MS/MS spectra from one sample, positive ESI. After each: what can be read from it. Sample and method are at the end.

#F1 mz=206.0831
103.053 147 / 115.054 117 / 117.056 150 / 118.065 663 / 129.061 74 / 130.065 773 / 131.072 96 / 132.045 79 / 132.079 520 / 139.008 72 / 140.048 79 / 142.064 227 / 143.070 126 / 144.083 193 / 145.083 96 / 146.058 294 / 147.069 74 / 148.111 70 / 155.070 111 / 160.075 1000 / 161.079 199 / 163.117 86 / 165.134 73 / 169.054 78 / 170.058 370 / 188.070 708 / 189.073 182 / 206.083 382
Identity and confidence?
Main product ions: 188.070 C11H10NO2+, 160.075 C10H10NO+, 130.065 C9H8N+. C11H11NO3, [M+H]+: Indolelactic acid or an isomer (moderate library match). O=C(O)C(O)Cc1c[nH]c2ccccc12. Class: Organoheterocyclic compounds / Indoles and derivatives. Retention time: 3.7 min.

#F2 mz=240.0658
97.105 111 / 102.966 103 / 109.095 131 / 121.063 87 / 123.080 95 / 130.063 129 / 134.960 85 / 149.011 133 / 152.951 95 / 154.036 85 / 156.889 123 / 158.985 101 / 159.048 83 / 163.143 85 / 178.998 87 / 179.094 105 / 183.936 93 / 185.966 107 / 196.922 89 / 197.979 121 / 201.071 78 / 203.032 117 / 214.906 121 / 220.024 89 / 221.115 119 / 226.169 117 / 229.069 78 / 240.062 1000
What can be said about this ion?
Unassigned. Retention time: 4.8 min.

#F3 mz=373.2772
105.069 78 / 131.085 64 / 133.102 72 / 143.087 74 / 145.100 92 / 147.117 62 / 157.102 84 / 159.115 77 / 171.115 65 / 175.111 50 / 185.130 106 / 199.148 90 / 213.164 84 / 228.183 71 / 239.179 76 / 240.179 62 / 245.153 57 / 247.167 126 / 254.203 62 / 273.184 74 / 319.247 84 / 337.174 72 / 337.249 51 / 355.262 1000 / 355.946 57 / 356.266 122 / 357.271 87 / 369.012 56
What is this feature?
The ion is C24H37O3+. Likely class: Steroids and steroid derivatives. Estimated probability 1.00. Retention time: 7.1 min.

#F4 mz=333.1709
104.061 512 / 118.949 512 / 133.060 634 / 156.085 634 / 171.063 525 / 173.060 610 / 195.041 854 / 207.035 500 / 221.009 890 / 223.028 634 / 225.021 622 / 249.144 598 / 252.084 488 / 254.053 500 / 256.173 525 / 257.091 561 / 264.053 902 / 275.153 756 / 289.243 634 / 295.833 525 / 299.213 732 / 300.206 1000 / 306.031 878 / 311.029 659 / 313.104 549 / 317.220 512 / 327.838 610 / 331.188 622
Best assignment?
Unknown. Retention time: 7.4 min.

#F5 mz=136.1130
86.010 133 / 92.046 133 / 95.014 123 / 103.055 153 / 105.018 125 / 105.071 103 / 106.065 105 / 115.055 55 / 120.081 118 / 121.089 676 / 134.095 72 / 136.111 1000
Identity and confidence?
Peaks explained: 120.081 C8H10N+, 106.065 C7H8N+, 105.071 C8H9+. The ion is C9H14N+. Estimated probability 1.00. Retention time: 8.3 min.

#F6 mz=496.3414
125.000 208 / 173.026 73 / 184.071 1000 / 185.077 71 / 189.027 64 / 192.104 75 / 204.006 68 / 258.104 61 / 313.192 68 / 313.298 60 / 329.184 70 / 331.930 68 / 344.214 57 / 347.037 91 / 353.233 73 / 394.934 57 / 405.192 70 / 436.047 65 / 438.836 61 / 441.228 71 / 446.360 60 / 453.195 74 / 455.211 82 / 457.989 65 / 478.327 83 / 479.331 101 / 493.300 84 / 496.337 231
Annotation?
The ion is C24H51NO7P+. Likely class: Glycerophospholipids. Estimated probability 0.98. Retention time: 9.0 min.

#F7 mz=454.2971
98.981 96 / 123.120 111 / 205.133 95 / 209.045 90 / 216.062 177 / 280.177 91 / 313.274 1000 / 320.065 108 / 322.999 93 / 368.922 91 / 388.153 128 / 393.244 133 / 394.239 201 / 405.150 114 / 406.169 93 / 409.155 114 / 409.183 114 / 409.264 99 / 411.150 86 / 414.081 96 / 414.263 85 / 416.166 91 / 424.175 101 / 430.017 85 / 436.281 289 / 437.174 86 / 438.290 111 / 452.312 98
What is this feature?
Lipid: LPE 16:0 (C21H44NO7P, [M+H]+). Retention time: 9.1 min.

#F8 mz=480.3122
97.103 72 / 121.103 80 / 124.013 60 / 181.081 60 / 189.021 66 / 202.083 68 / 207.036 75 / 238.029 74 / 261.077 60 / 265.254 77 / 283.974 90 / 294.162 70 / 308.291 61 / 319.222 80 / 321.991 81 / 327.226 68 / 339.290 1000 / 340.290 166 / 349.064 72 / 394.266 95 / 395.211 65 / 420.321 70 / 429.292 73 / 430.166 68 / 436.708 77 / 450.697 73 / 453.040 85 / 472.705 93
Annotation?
Fragments are those of a lysophosphatidylethanolamine. Mass fits LPE 18:1, C23H46NO7P, as [M+H]+. The chain is known only by its carbons and double bonds. Retention time: 9.2 min.

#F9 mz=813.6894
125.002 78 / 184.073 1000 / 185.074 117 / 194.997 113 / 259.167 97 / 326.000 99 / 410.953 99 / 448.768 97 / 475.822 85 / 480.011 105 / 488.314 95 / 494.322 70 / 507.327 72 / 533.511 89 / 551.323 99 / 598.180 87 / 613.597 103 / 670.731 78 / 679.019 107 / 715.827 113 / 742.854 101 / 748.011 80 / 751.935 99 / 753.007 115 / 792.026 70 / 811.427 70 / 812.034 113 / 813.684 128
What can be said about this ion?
Peaks explained: 488.314 C25H47NO6P+, 184.073 C5H15NO4P+. Level 3: SM 42:2;O2 | C47H93N2O6P | [M+H]+. Retention time: 9.9 min.

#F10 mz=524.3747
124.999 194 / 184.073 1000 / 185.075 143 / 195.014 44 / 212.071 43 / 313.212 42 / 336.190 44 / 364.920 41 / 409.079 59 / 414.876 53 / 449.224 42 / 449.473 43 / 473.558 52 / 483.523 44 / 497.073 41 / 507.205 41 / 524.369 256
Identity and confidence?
The ion is C26H55NO7P+. Likely class: Glycerophospholipids. Estimated probability 0.99. Retention time: 10.0 min.

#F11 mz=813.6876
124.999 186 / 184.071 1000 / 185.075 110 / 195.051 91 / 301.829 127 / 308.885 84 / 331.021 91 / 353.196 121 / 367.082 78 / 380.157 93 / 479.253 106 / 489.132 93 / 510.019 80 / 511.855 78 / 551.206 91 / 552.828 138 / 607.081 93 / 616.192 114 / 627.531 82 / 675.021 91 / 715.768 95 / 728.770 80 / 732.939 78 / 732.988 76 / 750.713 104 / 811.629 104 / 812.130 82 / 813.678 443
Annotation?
Peaks explained: 195.051 C5H12N2O4P+, 184.071 C5H15NO4P+. Lipid: SM 42:2;O2 (C47H93N2O6P, [M+H]+). Retention time: 10.3 min.

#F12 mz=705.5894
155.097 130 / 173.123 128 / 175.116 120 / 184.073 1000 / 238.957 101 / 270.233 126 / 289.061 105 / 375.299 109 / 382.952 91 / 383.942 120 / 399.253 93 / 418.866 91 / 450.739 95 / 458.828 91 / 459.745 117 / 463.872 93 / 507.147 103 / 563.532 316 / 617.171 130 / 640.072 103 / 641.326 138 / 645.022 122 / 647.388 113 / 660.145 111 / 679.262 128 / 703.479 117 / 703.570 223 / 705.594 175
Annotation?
Level 3: SM 34:0;O2 | C39H81N2O6P | [M+H]+. Retention time: 11.2 min.

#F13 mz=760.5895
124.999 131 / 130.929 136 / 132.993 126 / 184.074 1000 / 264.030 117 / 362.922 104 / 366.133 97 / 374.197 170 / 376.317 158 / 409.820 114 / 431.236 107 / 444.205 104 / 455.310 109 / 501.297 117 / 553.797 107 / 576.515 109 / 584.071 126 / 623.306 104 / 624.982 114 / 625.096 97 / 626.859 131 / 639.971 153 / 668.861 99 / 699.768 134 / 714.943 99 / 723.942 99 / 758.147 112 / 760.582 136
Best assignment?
PC 34:1, C42H82NO8P, [M+H]+; phosphatidylcholine by its class-specific fragments. Retention time: 11.5 min.

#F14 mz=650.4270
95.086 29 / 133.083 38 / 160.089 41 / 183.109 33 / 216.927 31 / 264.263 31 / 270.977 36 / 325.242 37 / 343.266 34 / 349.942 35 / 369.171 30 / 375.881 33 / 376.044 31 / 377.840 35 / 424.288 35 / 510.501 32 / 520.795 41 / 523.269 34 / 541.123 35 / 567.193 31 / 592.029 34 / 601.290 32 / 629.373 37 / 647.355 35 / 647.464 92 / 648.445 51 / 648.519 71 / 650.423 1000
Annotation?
No annotation. Retention time: 12.1 min.

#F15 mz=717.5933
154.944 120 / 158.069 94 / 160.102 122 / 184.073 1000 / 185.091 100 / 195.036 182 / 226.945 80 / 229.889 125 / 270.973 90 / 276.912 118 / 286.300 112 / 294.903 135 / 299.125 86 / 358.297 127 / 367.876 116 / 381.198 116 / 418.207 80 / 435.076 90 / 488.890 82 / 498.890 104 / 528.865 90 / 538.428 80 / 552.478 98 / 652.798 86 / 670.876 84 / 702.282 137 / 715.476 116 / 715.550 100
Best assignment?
sphingomyelin; SM 35:1;O2; C40H81N2O6P; [M+H]+. Retention time: 12.3 min.

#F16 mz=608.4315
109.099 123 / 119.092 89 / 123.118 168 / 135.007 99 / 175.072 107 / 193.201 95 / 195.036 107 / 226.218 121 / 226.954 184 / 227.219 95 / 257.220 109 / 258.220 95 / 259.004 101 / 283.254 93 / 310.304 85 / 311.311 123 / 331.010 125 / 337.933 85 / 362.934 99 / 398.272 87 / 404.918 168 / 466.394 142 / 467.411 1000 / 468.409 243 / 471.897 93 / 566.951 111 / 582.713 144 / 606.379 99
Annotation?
Peaks explained: 467.411 C29H55O4+, 123.118 C9H15+. Fragments are those of a phosphatidylethanolamine. Mass fits PE 26:0, C31H62NO8P, as [M+H]+. Only the total of carbons and double bonds is known. Retention time: 12.7 min.

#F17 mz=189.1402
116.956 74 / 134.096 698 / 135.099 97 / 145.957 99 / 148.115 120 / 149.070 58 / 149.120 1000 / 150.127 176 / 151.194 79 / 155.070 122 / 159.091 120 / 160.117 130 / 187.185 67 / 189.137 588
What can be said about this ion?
The ion is C12H17N2+. Estimated probability 0.99. Retention time: 13.1 min.

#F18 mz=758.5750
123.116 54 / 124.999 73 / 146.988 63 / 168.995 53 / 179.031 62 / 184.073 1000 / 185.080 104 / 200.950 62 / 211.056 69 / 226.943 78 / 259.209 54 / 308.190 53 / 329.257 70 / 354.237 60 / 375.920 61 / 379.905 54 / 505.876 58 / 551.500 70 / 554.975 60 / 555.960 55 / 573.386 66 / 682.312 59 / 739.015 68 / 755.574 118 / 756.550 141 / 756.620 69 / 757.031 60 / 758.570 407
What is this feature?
[M+H]+ of PC 34:2, C42H80NO8P (rule-based lipid annotation). Retention time: 13.2 min.

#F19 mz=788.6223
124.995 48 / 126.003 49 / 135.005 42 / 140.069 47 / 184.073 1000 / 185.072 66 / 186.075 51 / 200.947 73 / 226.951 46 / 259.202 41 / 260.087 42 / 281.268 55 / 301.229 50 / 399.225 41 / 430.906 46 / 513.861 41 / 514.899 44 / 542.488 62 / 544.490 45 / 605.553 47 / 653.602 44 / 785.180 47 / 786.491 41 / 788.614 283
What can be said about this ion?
Fragments: 605.553 C39H73O4+, 260.087 C7H19NO7P+, 259.202 C18H27O+, 186.075 C8H12NO4+, 140.069 C7H10NO2+. Level 3: PC 36:1 | C44H86NO8P | [M+H]+. Retention time: 13.2 min.

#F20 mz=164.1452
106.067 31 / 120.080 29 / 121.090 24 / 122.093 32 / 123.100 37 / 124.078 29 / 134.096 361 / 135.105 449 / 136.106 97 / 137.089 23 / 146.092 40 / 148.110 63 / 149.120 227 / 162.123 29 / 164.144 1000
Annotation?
Main product ions: 148.110 C10H14N+, 134.096 C9H12N+, 120.080 C8H10N+. Ion C11H18N+, likely [M+H]+ of C11H17N; structure open. Likely class: Pyridines and derivatives. Estimated probability 0.99. Retention time: 13.4 min.

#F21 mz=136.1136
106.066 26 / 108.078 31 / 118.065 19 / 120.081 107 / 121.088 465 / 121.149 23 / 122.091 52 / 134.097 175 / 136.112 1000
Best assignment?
The ion is C9H14N+. Likely class: Pyridines and derivatives. Estimated probability 1.00. Retention time: 13.5 min.

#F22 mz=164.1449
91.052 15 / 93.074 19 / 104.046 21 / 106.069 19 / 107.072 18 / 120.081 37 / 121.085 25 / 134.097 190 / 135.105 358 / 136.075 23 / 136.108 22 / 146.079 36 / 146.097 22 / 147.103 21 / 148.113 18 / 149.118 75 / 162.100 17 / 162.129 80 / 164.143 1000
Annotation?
Fragment formulas: 134.097 C9H12N+, 120.081 C8H10N+. Ion C11H18N+, likely [M+H]+ of C11H17N; structure open. Likely class: Pyridines and derivatives. Estimated probability 0.97. Retention time: 13.9 min.

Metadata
Organism or sample type: Actinomyces meyeri
Acquired on: maXis
Run details: material: biofilm extract
Study: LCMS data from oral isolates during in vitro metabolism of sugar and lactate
